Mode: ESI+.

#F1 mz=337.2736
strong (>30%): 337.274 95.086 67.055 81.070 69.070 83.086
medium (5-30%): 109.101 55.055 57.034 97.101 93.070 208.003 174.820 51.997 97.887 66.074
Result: Ion formula C21H37O3+; adduct and structure open. (p = 1.00). RT = 343 s.
Annotated peaks: 337.274 = precursor; 109.101 = C8H13+; 97.101 = C7H13+; 95.086 = C7H11+; 93.070 = C7H9+; 83.086 = C6H11+; 81.070 = C6H9+; 69.070 = C5H9+; 67.055 = C5H7+; 57.034 = C3H5O+; 55.055 = C4H7+

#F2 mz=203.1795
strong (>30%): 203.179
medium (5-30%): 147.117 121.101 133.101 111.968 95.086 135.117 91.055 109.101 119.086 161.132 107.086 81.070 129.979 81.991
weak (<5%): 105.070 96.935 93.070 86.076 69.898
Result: Ion formula C15H23+; adduct and structure open. (p = 1.00). RT = 353 s.
Annotated peaks: 203.179 = precursor; 161.132 = C12H17+ (loss of C3H6); 147.117 = C11H15+ (loss of C4H8); 135.117 = C10H15+ (loss of C5H8); 133.101 = C10H13+ (loss of C5H10); 121.101 = C9H13+ (loss of C6H10); 119.086 = C9H11+ (loss of C6H12); 109.101 = C8H13+ (loss of C7H10); 107.086 = C8H11+ (loss of C7H12); 105.070 = C8H9+ (loss of C7H14); 95.086 = C7H11+; 93.070 = C7H9+; 91.055 = C7H7+; 81.070 = C6H9+

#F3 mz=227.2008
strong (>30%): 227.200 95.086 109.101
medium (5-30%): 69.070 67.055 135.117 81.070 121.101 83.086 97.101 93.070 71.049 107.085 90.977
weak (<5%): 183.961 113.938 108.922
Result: Ion formula C14H27O2+; adduct and structure open. (p = 1.00). RT = 350 s.
Annotated peaks: 227.200 = precursor; 121.101 = C9H13+; 109.101 = C8H13+; 107.085 = C8H11+; 97.101 = C7H13+; 95.086 = C7H11+; 93.070 = C7H9+; 83.086 = C6H11+; 81.070 = C6H9+; 71.049 = C4H7O+; 69.070 = C5H9+; 67.055 = C5H7+

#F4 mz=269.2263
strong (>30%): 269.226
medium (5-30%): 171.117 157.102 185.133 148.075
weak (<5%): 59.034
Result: Ion formula C20H29+; adduct and structure open. (p = 0.99). RT = 352 s.
Annotated peaks: 269.226 = precursor; 185.133 = C14H17+ (loss of C6H12); 171.117 = C13H15+ (loss of C7H14); 157.102 = C12H13+

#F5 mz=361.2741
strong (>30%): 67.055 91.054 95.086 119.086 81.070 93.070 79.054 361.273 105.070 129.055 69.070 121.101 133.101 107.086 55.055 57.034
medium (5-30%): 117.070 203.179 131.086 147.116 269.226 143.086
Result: Ion formula C23H37O3+; adduct and structure open. (p = 1.00). RT = 346 s.
Annotated peaks: 361.273 = precursor; 269.226 = C20H29+ (loss of C3H8O3); 203.179 = C15H23+; 147.116 = C11H15+; 143.086 = C11H11+; 133.101 = C10H13+; 131.086 = C10H11+; 129.055 = C6H9O3+; 121.101 = C9H13+; 119.086 = C9H11+; 117.070 = C9H9+; 107.086 = C8H11+; 105.070 = C8H9+; 95.086 = C7H11+; 93.070 = C7H9+; 91.054 = C7H7+; 81.070 = C6H9+; 79.054 = C6H7+; 69.070 = C5H9+; 67.055 = C5H7+; 57.034 = C3H5O+; 55.055 = C4H7+

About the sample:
Species: Mus musculus
Instrument: Q Exactive
Study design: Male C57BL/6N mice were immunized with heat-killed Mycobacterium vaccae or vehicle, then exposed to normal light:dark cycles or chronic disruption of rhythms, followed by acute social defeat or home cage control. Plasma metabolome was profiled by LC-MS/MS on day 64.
Treatment: heat-killed Mycobacterium vaccae immunization
Time: day 64
Social defeat: yes
Method: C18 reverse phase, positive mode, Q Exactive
Latitude and longitude as deposited: 40.10 N, 107.25 W
Strain: C57BL/6N
Setting: chronic disruption of rhythms
Material: blood plasma
Dataset: ONR Primary - plasma
Tags: GNPS, sleep, metabolomics
MassIVE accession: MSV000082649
